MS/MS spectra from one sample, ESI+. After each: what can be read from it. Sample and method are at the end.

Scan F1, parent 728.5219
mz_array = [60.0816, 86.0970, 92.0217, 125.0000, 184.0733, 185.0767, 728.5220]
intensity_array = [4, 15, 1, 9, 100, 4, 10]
annotation = ["", "C5H12N+", "", "C2H6O4P+", "C5H15NO4P+", "", "C40H75NO8P+ (precursor)"]
Result: PC 32:3, C40H74NO8P, [M+H]+; phosphatidylcholine by its class-specific fragments. Elutes at 10.1 min.

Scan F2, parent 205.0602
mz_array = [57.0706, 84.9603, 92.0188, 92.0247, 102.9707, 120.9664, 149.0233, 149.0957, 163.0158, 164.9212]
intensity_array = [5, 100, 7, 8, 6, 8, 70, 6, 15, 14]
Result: Unassigned. Elutes at 10.1 min.

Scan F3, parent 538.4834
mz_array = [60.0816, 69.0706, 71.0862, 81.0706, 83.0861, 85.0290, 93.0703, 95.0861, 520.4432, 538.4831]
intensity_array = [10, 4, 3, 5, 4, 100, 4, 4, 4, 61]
annotation = ["C3H10N+", "C5H9+", "", "C6H9+", "", "C4H5O2+", "C7H9+", "", "", "C33H64NO4+ (precursor)"]
Result: Ion formula C33H64NO4+; adduct and structure open. Estimated probability 0.98. Elutes at 10.2 min.

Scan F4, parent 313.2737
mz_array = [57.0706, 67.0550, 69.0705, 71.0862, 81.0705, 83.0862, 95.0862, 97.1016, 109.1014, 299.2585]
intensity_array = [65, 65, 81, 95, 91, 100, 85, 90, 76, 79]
annotation = ["C4H9+", "C5H7+", "C5H9+", "C5H11+", "C6H9+", "C6H11+", "C7H11+", "C7H13+", "C8H13+", "C18H35O3+ loss of CH2"]
Result: Ion formula C19H37O3+; adduct and structure open. Estimated probability 1.00. Elutes at 10.2 min.

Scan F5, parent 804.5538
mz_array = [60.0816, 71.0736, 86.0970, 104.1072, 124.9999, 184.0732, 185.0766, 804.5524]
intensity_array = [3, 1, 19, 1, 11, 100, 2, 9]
annotation = ["", "", "C5H12N+", "", "C2H6O4P+", "C5H15NO4P+", "", "C46H79NO8P+ (precursor)"]
Result: phosphatidylcholine; PC 38:7; C46H78NO8P; [M+H]+. Elutes at 10.2 min.

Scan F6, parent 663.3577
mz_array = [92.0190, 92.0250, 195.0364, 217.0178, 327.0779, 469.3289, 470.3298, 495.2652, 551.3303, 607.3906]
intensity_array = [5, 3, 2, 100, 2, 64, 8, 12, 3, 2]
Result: Unknown. Elutes at 10.3 min.

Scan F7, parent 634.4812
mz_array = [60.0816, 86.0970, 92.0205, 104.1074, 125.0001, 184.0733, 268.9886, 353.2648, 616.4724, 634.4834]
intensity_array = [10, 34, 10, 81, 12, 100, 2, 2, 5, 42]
annotation = ["C3H10N+", "C5H12N+", "", "C5H14NO+", "C2H6O4P+", "C5H15NO4P+", "", "", "C34H67NO6P+ loss of H2O", "C34H69NO7P+ (precursor)"]
Result: C34H69NO7P+; most likely C34H68NO7P as [M+H]+. No structure assigned. Class: Glycerophospholipids. Estimated probability 0.98. Elutes at 10.4 min.

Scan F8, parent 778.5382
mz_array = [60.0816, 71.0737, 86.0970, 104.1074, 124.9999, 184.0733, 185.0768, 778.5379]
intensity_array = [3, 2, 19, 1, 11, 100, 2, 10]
annotation = ["", "", "C5H12N+", "", "C2H6O4P+", "C5H15NO4P+", "", "C44H77NO8P+ (precursor)"]
Result: Level 3: PC 36:6 | C44H76NO8P | [M+H]+. Elutes at 10.4 min.

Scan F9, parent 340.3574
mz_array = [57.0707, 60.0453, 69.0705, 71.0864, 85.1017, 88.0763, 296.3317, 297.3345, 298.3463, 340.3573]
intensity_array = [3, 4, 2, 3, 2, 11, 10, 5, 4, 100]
annotation = ["C4H9+", "C2H6NO+", "C5H9+", "C5H11+", "C6H13+", "C4H10NO+", "C20H42N+ loss of C2H4O", "", "", "C22H46NO+ (precursor)"]
Result: Ion formula C22H46NO+; adduct and structure open. Estimated probability 1.00. Elutes at 10.4 min.
Possible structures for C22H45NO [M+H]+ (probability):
  N-icosylacetamide, CCCCCCCCCCCCCCCCCCCCNC(C)=O 0.07
  4-octadecylmorpholine, CCCCCCCCCCCCCCCCCCN1CCOCC1 0.05
  something else 0.88

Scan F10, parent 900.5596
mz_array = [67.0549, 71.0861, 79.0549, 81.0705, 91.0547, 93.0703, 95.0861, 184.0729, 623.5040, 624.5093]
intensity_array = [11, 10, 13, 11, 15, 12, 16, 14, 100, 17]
annotation = ["C5H7+", "C5H11+", "C6H7+", "C6H9+", "C7H7+", "C7H9+", "C7H11+", "", "", ""]
Result: Fragments are those of a phosphatidylinositol. Mass fits PI 38:6, C47H79O13P, as [M+NH4]+. Elutes at 10.4 min.

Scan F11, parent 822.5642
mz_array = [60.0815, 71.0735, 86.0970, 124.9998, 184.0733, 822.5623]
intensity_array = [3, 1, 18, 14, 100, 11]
annotation = ["", "", "C5H12N+", "C2H6O4P+", "C5H15NO4P+", "C46H81NO9P+ (precursor)"]
Result: C46H81NO9P+; most likely C46H80NO9P as [M+H]+. No structure assigned. Estimated probability 0.91. Elutes at 10.4 min.

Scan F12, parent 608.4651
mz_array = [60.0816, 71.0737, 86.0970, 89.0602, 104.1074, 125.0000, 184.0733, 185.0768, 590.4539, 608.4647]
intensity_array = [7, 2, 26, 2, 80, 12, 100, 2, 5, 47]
annotation = ["C3H10N+", "", "C5H12N+", "", "C5H14NO+", "C2H6O4P+", "C5H15NO4P+", "", "", "C32H67NO7P+ (precursor)"]
Result: Lipid: LPC 24:0 (C32H66NO7P, [M+H]+). Elutes at 10.5 min.

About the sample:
Species: Homo sapiens
Mass spectrometer: Q-Exactive MS
Study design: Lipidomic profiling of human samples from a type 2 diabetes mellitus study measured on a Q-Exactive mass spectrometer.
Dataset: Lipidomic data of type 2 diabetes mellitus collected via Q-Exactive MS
Keywords: metabolomics
Repository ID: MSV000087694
